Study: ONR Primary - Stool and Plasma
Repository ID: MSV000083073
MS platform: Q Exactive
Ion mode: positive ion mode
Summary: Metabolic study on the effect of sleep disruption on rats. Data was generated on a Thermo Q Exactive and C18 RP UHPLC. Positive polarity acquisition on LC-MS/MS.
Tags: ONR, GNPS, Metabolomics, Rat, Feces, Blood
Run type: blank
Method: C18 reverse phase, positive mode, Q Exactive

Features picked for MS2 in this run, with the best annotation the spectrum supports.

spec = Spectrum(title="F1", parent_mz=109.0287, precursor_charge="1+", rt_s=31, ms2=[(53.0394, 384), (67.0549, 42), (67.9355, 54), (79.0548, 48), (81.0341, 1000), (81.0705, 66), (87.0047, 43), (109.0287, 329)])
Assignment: Composition C6H5O2+; not identified further. Confidence 1.00.
Chance of each structure: 1,4-benzoquinone, O=C1C=CC(=O)C=C1 as [M+H]+ (0.27); 5-Hydroxymethyl-2-furancarboxaldehyde, O=Cc1ccc(CO)o1 as [M+H-H2O]+ (0.10); 1,2-Benzoquinone, O=C1C=CC=CC1=O as [M+H]+ (0.06); none of these (0.57)
Peak assignments: 53.0394 = C4H5+ (C2O2 lost); 81.0341 = C5H5O+ (CO lost); 109.0287 = precursor

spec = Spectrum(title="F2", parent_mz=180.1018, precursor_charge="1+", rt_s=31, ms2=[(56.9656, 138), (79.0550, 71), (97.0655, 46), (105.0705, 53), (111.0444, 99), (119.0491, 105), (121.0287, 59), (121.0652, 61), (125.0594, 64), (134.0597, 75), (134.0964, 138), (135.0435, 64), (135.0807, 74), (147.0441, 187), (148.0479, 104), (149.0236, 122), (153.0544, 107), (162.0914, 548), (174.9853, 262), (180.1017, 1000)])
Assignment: Composition C10H14NO2+; not identified further. Confidence 0.96.
Peak assignments: 79.0550 = C6H7+; 97.0655 = C6H9O+ (C4H5NO lost); 105.0705 = C8H9+ (C2H5NO2 lost); 111.0444 = C6H7O2+ (C4H7N lost); 119.0491 = C8H7O+ (C2H7NO lost); 121.0287 = C7H5O2+ (C3H9N lost); 121.0652 = C8H9O+ (C2H5NO lost); 125.0594 = C7H9O2+ (C3H5N lost); 134.0597 = C8H8NO+ (C2H6O lost); 134.0964 = C9H12N+ (CH2O2 lost); 135.0435 = C8H7O2+ (C2H7N lost); 135.0807 = C9H11O+ (CH3NO lost); 162.0914 = C10H12NO+ (H2O lost); 180.1017 = precursor

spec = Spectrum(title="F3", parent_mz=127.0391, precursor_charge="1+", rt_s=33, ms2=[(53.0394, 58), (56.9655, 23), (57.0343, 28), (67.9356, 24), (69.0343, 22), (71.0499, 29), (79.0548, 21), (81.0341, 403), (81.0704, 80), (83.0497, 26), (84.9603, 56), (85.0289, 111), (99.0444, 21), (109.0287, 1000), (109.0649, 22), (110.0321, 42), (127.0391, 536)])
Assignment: Composition C6H7O3+; not identified further. Confidence 1.00.
Peak assignments: 53.0394 = C4H5+ (C2H2O3 lost); 81.0341 = C5H5O+ (CH2O2 lost); 85.0289 = C4H5O2+ (C2H2O lost); 109.0287 = C6H5O2+ (H2O lost); 127.0391 = precursor

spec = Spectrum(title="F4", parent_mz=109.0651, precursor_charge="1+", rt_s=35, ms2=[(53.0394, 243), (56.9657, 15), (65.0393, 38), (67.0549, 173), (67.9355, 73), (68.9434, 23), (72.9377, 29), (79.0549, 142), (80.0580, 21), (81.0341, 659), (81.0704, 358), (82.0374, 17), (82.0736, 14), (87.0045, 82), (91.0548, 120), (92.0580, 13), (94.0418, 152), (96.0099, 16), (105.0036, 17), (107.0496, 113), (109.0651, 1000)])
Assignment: C7H9O+; most likely C7H8O as [M+H]+. No structure assigned. Confidence 0.94.
Chance of each structure for C7H8O [M+H]+: 2-Allylfuran, C=CCc1ccco1 (0.06); 3-prop-2-enylfuran, C=CCc1ccoc1 (0.04); none of these (0.90)
Peak assignments: 53.0394 = C4H5+ (C3H4O lost); 65.0393 = C5H5+ (C2H4O lost); 67.0549 = C5H7+ (C2H2O lost); 79.0549 = C6H7+ (CH2O lost); 81.0341 = C5H5O+ (C2H4 lost); 81.0704 = C6H9+ (CO lost); 91.0548 = C7H7+ (H2O lost); 94.0418 = C6H6O+•; 109.0651 = precursor

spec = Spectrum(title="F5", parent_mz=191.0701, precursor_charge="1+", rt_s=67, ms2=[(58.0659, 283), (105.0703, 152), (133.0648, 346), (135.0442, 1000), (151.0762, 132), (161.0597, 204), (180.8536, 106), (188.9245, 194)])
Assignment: Composition C11H11O3+; not identified further. Confidence 0.93.
Peak assignments: 105.0703 = C8H9+ (C3H2O3 lost); 133.0648 = C9H9O+ (C2H2O2 lost); 135.0442 = C8H7O2+ (C3H4O lost); 161.0597 = C10H9O2+ (CH2O lost)

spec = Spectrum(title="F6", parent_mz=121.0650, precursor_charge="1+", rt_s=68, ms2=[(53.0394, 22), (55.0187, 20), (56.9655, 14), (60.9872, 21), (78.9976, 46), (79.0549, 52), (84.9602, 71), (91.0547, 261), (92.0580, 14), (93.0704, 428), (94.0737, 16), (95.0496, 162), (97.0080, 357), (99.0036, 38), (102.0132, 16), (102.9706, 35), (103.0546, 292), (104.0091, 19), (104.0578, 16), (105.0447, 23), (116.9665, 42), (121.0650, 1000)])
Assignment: Composition C8H9O+; not identified further. Confidence 1.00.
Peak assignments: 53.0394 = C4H5+ (C4H4O lost); 55.0187 = C3H3O+ (C5H6 lost); 79.0549 = C6H7+ (C2H2O lost); 91.0547 = C7H7+ (CH2O lost); 93.0704 = C7H9+ (CO lost); 95.0496 = C6H7O+ (C2H2 lost); 103.0546 = C8H7+ (H2O lost); 121.0650 = precursor

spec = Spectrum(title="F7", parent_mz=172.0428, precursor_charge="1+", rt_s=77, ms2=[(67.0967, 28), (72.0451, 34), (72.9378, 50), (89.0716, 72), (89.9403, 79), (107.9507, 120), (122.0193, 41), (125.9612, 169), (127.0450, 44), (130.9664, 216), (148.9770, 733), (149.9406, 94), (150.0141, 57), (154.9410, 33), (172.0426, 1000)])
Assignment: No confident match or formula.

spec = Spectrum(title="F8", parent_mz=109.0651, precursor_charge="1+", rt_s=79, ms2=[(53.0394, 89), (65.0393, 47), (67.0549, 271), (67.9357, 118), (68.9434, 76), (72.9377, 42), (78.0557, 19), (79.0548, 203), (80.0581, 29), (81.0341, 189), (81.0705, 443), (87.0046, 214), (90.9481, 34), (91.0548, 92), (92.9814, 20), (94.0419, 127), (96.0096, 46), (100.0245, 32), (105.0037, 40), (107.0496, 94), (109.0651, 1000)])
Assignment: Composition C7H9O+; not identified further. Confidence 1.00.
Chance of each structure for C7H8O [M+H]+: Benzyl alcohol, OCc1ccccc1 (0.07); 2-propenylfuran, CC=Cc1ccco1 (0.04); none of these (0.89)
Peak assignments: 53.0394 = C4H5+ (C3H4O lost); 65.0393 = C5H5+ (C2H4O lost); 67.0549 = C5H7+ (C2H2O lost); 79.0548 = C6H7+ (CH2O lost); 81.0341 = C5H5O+ (C2H4 lost); 81.0705 = C6H9+ (CO lost); 91.0548 = C7H7+ (H2O lost); 94.0419 = C6H6O+•; 109.0651 = precursor

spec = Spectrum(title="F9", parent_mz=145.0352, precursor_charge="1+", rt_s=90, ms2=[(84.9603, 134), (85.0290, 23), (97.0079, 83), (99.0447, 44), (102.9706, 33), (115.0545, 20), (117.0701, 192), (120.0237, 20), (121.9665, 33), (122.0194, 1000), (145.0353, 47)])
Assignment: No confident match or formula.

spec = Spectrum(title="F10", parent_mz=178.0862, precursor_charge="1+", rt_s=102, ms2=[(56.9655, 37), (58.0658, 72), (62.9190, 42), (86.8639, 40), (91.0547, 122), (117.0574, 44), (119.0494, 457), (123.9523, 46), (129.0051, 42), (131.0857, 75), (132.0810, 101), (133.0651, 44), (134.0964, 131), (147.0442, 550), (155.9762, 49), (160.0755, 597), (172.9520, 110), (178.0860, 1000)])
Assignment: Composition C10H12NO2+; not identified further. Confidence 0.99.
Peak assignments: 58.0658 = C3H8N+; 91.0547 = C7H7+ (C3H5NO2 lost); 119.0494 = C8H7O+ (C2H5NO lost); 132.0810 = C9H10N+ (CH2O2 lost); 133.0651 = C9H9O+ (CH3NO lost); 134.0964 = C9H12N+ (CO2 lost); 147.0442 = C9H7O2+ (CH5N lost); 160.0755 = C10H10NO+ (H2O lost); 178.0860 = precursor

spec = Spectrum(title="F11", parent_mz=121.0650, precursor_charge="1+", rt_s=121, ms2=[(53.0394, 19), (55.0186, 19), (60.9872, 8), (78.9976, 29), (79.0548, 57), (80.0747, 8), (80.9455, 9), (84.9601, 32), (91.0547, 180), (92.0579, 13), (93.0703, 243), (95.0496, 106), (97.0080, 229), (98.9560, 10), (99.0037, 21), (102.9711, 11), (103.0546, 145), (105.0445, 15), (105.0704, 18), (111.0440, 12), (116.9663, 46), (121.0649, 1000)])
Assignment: Composition C8H9O+; not identified further. Confidence 1.00.
Peak assignments: 53.0394 = C4H5+ (C4H4O lost); 55.0186 = C3H3O+ (C5H6 lost); 79.0548 = C6H7+ (C2H2O lost); 91.0547 = C7H7+ (CH2O lost); 93.0703 = C7H9+ (CO lost); 95.0496 = C6H7O+ (C2H2 lost); 103.0546 = C8H7+ (H2O lost); 121.0649 = precursor

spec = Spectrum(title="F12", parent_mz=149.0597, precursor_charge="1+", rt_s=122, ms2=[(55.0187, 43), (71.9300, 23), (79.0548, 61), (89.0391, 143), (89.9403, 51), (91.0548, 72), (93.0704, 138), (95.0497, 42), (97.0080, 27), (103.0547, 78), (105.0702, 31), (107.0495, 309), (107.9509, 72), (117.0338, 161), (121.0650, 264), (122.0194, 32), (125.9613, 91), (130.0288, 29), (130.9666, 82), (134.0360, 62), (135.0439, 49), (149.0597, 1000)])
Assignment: Composition C9H9O2+; not identified further. Confidence 1.00.
Peak assignments: 55.0187 = C3H3O+ (C6H6O lost); 79.0548 = C6H7+ (C3H2O2 lost); 89.0391 = C7H5+ (C2H4O2 lost); 91.0548 = C7H7+ (C2H2O2 lost); 93.0704 = C7H9+ (C2O2 lost); 95.0497 = C6H7O+ (C3H2O lost); 103.0547 = C8H7+ (CH2O2 lost); 105.0702 = C8H9+ (CO2 lost); 107.0495 = C7H7O+ (C2H2O lost); 117.0338 = C8H5O+ (CH4O lost); 121.0650 = C8H9O+ (CO lost); 134.0360 = C8H6O2+•; 135.0439 = C8H7O2+ (CH2 lost); 149.0597 = precursor

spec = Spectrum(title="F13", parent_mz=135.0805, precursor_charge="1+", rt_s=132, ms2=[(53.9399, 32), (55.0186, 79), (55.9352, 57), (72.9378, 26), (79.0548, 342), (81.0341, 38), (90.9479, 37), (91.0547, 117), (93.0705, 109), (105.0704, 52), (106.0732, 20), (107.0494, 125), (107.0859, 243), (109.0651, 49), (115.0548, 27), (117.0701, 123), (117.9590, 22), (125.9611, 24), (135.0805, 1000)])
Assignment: Composition C9H11O+; not identified further. Confidence 1.00.
Peak assignments: 55.0186 = C3H3O+ (C6H8 lost); 79.0548 = C6H7+ (C3H4O lost); 81.0341 = C5H5O+ (C4H6 lost); 91.0547 = C7H7+ (C2H4O lost); 93.0705 = C7H9+ (C2H2O lost); 105.0704 = C8H9+ (CH2O lost); 107.0494 = C7H7O+ (C2H4 lost); 107.0859 = C8H11+ (CO lost); 109.0651 = C7H9O+ (C2H2 lost); 117.0701 = C9H9+ (H2O lost); 135.0805 = precursor

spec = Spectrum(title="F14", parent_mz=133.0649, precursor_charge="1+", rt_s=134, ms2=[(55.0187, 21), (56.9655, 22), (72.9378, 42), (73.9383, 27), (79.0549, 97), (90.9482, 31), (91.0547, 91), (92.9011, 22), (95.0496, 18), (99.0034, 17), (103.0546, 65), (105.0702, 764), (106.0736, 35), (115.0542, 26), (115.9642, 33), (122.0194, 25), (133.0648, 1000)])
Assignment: Composition C9H9O+; not identified further. Confidence 1.00.
Peak assignments: 79.0549 = C6H7+ (C3H2O lost); 91.0547 = C7H7+ (C2H2O lost); 103.0546 = C8H7+ (CH2O lost); 105.0702 = C8H9+ (CO lost); 133.0648 = precursor

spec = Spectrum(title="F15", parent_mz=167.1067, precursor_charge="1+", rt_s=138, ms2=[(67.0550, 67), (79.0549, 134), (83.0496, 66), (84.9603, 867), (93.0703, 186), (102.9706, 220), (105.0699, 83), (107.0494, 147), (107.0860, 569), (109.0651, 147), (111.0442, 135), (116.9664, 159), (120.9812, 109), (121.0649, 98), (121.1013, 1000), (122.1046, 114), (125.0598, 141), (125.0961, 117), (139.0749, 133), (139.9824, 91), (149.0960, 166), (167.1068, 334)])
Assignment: Composition C10H15O2+; not identified further. Confidence 1.00.
Peak assignments: 67.0550 = C5H7+; 79.0549 = C6H7+ (C4H8O2 lost); 83.0496 = C5H7O+ (C5H8O lost); 93.0703 = C7H9+ (C3H6O2 lost); 105.0699 = C8H9+ (C2H6O2 lost); 107.0494 = C7H7O+ (C3H8O lost); 107.0860 = C8H11+ (C2H4O2 lost); 109.0651 = C7H9O+ (C3H6O lost); 111.0442 = C6H7O2+ (C4H8 lost); 121.0649 = C8H9O+ (C2H6O lost); 121.1013 = C9H13+ (CH2O2 lost); 125.0598 = C7H9O2+ (C3H6 lost); 125.0961 = C8H13O+ (C2H2O lost); 139.0749 = C8H11O2+ (C2H4 lost); 149.0960 = C10H13O+ (H2O lost); 167.1068 = precursor

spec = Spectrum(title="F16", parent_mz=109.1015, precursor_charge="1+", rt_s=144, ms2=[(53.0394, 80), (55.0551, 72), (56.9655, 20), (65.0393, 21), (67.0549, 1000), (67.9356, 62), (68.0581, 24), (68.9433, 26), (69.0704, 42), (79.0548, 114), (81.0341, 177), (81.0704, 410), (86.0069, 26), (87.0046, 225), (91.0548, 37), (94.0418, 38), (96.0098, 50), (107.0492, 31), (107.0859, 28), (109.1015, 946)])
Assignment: Composition C8H13+; not identified further. Confidence 1.00.
Peak assignments: 53.0394 = C4H5+ (C4H8 lost); 55.0551 = C4H7+ (C4H6 lost); 67.0549 = C5H7+ (C3H6 lost); 69.0704 = C5H9+ (C3H4 lost); 79.0548 = C6H7+ (C2H6 lost); 81.0704 = C6H9+ (C2H4 lost); 109.1015 = precursor

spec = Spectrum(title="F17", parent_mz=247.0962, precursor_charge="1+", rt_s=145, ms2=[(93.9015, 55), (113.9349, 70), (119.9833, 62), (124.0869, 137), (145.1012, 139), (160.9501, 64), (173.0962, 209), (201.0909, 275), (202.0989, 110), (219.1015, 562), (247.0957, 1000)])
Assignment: Composition C14H15O4+; not identified further. Confidence 0.98.
Peak assignments: 145.1012 = C11H13+; 173.0962 = C12H13O+ (C2H2O3 lost); 201.0909 = C13H13O2+ (CH2O2 lost); 202.0989 = C13H14O2+•; 219.1015 = C13H15O3+ (CO lost); 247.0957 = precursor

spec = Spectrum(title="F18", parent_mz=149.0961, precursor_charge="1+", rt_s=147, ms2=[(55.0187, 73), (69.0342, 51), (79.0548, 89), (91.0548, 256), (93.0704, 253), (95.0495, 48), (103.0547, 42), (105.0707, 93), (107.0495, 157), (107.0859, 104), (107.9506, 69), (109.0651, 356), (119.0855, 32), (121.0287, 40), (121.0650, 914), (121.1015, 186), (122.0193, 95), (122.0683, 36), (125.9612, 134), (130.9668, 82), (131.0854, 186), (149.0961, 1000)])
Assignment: Composition C10H13O+; not identified further. Confidence 1.00.
Peak assignments: 55.0187 = C3H3O+ (C7H10 lost); 69.0342 = C4H5O+ (C6H8 lost); 79.0548 = C6H7+ (C4H6O lost); 91.0548 = C7H7+ (C3H6O lost); 93.0704 = C7H9+ (C3H4O lost); 95.0495 = C6H7O+ (C4H6 lost); 103.0547 = C8H7+ (C2H6O lost); 105.0707 = C8H9+ (C2H4O lost); 107.0495 = C7H7O+ (C3H6 lost); 107.0859 = C8H11+ (C2H2O lost); 109.0651 = C7H9O+ (C3H4 lost); 121.0650 = C8H9O+ (C2H4 lost); 121.1015 = C9H13+ (CO lost); 131.0854 = C10H11+ (H2O lost); 149.0961 = precursor

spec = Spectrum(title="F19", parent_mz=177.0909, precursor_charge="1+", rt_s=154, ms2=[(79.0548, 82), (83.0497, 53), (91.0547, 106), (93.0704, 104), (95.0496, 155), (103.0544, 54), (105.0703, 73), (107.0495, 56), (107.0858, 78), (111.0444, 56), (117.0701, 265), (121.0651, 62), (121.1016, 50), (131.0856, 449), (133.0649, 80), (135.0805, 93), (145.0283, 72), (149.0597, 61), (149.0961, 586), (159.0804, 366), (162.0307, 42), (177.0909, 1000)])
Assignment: C11H13O2+; most likely C11H12O2 as [M+H]+. No structure assigned. Confidence 0.84.
Chance of each structure for C11H12O2 [M+H]+: tetracyclo[6.3.0.02,6.05,9]undecane-3,11-dione, O=C1CC2C3CC(=O)C4C3CC2C14 (0.06); 2,3a,5,6,7,7a-hexahydro-1H-cyclopenta[a]pentalene-3,4-dione, O=C1CCC2=C1C1C(=O)CCC1C2 (0.04); none of these (0.90)
Peak assignments: 79.0548 = C6H7+ (C5H6O2 lost); 83.0497 = C5H7O+ (C6H6O lost); 91.0547 = C7H7+ (C4H6O2 lost); 93.0704 = C7H9+ (C4H4O2 lost); 95.0496 = C6H7O+ (C5H6O lost); 103.0544 = C8H7+ (C3H6O2 lost); 105.0703 = C8H9+ (C3H4O2 lost); 107.0495 = C7H7O+ (C4H6O lost); 107.0858 = C8H11+ (C3H2O2 lost); 111.0444 = C6H7O2+ (C5H6 lost); 117.0701 = C9H9+ (C2H4O2 lost); 121.0651 = C8H9O+ (C3H4O lost); 121.1016 = C9H13+ (C2O2 lost); 131.0856 = C10H11+ (CH2O2 lost); 133.0649 = C9H9O+ (C2H4O lost); 135.0805 = C9H11O+ (C2H2O lost); 149.0597 = C9H9O2+ (C2H4 lost); 149.0961 = C10H13O+ (CO lost); 159.0804 = C11H11O+ (H2O lost); 177.0909 = precursor

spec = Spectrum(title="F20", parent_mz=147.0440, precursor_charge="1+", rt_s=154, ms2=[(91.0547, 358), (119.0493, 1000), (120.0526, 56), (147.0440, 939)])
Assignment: Composition C9H7O2+; not identified further. Confidence 1.00.
Peak assignments: 91.0547 = C7H7+ (C2O2 lost); 119.0493 = C8H7O+ (CO lost); 147.0440 = precursor
